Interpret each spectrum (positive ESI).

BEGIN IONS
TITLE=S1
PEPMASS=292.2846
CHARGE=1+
57.0702 43 C4H9+
59.0495 100 C3H7O+
71.0859 50 C5H11+
85.1016 35 C6H13+
117.0916 14 C6H13O2+
135.1022 9 C6H15O3+
END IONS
Likely formula C16H34O3 ([M+NH4]+, ion C16H38NO3+). Eluted at 19.2 min. Collision energy 35.

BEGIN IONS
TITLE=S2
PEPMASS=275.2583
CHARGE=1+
57.0702 34 C4H9+
59.0495 100 C3H7O+
69.0701 5 C5H9+
71.0859 65 C5H11+
85.1016 46 C6H13+
117.0915 7 C6H13O2+
END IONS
Likely formula C16H34O3 ([M+H]+, ion C16H35O3+). Eluted at 19.2 min. Collision energy 35.
Possible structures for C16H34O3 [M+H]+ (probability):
1-(1-decoxypropan-2-yloxy)propan-2-ol, CCCCCCCCCCOCC(C)OCC(C)O: 0.11
CC(C)CCCC(C)CCOCC(C)OCC(C)O (in silico): 0.08
not listed: 0.81

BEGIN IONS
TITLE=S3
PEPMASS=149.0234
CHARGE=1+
50.9915 18
65.0388 68 C5H5+ loss of C3O3
110.0921 22
121.0285 37 C7H5O2+ loss of CO
149.0238 100 C8H5O3+ (precursor)
END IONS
Ion formula C8H5O3+; adduct and structure open. Eluted at 19.1 min. Collision energy 35.

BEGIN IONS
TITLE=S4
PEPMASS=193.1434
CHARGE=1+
57.0336 5 C3H5O+
59.0495 100 C3H7O+
75.9201 4
END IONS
Ion formula C9H21O4+; adduct and structure open. Eluted at 19.2 min. Collision energy 35.
Possible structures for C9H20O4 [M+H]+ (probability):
2-[2-(2-hydroxypropoxy)propoxy]propan-1-ol, CC(O)COC(C)COC(C)CO: 0.26
3-[3-(3-hydroxypropoxy)propoxy]propan-1-ol, OCCCOCCCOCCCO: 0.12
CC(CO)OCCCOCCCO (in silico): 0.04
not listed: 0.58

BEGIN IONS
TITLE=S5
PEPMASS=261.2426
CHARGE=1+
57.0702 34 C4H9+
59.0495 100 C3H7O+
71.0859 26 C5H11+
85.1017 20 C6H13+
103.0758 33 C5H11O2+
112.8960 18
END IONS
Likely formula C15H32O3 ([M+H]+, ion C15H33O3+). Likely class: Organooxygen compounds. Eluted at 19.2 min. Collision energy 35.
Possible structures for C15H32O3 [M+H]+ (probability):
1-[2-(2-methoxyethoxy)ethoxy]decane, CCCCCCCCCCOCCOCCOC: 0.45
not listed: 0.55

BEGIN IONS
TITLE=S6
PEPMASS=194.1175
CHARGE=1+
58.0653 40 C3H8N+
59.0493 66 C3H7O+
101.0598 18 C5H9O2+ loss of C6H7N
107.0494 48 C7H7O+ loss of C4H9NO
122.1416 16
135.0446 100 C8H7O2+ loss of C3H9N
149.9795 23
149.9967 22
150.0051 16
194.1183 89 C11H16NO2+ (precursor)
END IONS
Ion formula C11H16NO2+; adduct and structure open. Eluted at 19.1 min. Collision energy 35.
Possible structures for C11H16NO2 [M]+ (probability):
(4-carboxyphenyl)methyl-trimethylazanium, C[N+](C)(C)Cc1ccc(C(=O)O)cc1: 0.22
not listed: 0.78

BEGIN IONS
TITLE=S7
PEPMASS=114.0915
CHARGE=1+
55.0181 1 C3H3O+ loss of C3H9N
55.0545 1 C4H7+ loss of C2H5NO
67.0546 3 C5H7+ loss of CH5NO
68.0497 2 C4H6N+ loss of C2H6O
69.0703 12 C5H9+ loss of CH3NO
70.0653 1 C4H8N+ loss of C2H4O
72.0810 1 C4H10N+ loss of C2H2O
79.0547 14 C6H7+ loss of H2O + NH3
81.0575 1
86.0970 1 C5H12N+ loss of CO
95.0494 2
96.0812 7 C6H10N+ loss of H2O
97.0655 2 C6H9O+ loss of NH3
114.0919 100 C6H12NO+ (precursor)
END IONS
Ion formula C6H12NO+; adduct and structure open. Eluted at 19.2 min. Collision energy 35.

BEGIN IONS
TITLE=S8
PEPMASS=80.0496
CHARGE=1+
53.0389 7 C4H5+ loss of HCN
54.9325 1
63.9980 2
80.0499 100 C5H6N+ (precursor)
END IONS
Ion formula C5H6N+; adduct and structure open. May be an in-source fragment. Eluted at 19.2 min. Collision energy 35.

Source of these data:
Sample origin: Vibrio cholerae
Acquired on: Thermo Fusion Orbitrap
Study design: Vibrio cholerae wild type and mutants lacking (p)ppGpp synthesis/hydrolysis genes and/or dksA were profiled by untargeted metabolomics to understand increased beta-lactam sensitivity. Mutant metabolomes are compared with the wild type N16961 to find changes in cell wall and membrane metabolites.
Strain: N16961 background
Material: bacterial cells
Method: hilic pos
Data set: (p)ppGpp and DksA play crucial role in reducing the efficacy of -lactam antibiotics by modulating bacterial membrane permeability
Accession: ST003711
